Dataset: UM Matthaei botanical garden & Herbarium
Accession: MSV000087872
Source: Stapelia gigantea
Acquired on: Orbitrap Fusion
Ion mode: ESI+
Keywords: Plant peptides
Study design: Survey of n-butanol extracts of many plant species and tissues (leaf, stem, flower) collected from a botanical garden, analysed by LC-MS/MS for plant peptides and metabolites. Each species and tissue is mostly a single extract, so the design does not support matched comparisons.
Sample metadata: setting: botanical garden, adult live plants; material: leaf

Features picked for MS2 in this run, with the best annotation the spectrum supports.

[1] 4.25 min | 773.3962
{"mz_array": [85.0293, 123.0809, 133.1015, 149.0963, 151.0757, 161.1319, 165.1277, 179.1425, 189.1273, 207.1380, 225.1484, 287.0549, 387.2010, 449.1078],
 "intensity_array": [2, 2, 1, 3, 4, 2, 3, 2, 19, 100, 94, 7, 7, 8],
 "annotation": ["", "", "", "", "", "", "", "", "C13H17O+", "C13H19O2+", "C13H21O3+", "C15H11O6+", "C19H31O8+", ""]}
-> The ion is C38H61O16+.

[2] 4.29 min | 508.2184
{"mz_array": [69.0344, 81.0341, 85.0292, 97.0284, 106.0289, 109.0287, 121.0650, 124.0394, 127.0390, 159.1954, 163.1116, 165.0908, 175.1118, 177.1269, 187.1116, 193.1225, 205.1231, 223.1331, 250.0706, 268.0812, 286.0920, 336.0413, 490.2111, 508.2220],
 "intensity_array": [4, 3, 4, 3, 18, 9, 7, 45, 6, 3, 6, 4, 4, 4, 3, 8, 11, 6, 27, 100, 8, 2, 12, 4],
 "annotation": ["", "", "", "", "C6H4NO+", "C6H5O2+", "C8H9O+", "C6H6NO2+", "C6H7O3+", "", "C11H15O+", "", "", "C12H17O+", "", "C12H17O2+", "C13H17O2+", "C13H19O3+", "C12H12NO5+", "C12H14NO6+", "C12H16NO7+", "", "", "C25H34NO10+ precursor"]}
-> The ion is C25H34NO10+.

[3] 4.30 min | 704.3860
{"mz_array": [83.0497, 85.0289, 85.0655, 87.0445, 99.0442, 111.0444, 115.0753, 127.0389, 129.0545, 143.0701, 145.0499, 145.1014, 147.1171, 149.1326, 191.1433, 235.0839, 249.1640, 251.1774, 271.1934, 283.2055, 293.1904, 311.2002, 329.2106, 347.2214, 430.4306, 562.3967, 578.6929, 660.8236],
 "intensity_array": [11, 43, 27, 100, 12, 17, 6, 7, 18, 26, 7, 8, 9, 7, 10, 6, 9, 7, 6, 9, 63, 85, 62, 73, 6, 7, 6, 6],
 "annotation": ["C5H7O+", "C4H5O2+", "C5H9O+", "C4H7O2+", "C5H7O2+", "C6H7O2+", "C6H11O2+", "C6H7O3+", "C6H9O3+", "C7H11O3+", "C6H9O4+", "C11H13+", "C11H15+", "C11H17+", "C13H19O+", "", "C19H21+", "", "", "C20H27O+", "C21H25O+", "C21H27O2+", "C21H29O3+", "C21H31O4+", "", "", "", ""]}
-> Ion C34H58NO14+, likely [M+NH4]+ of C34H54O14; structure open.
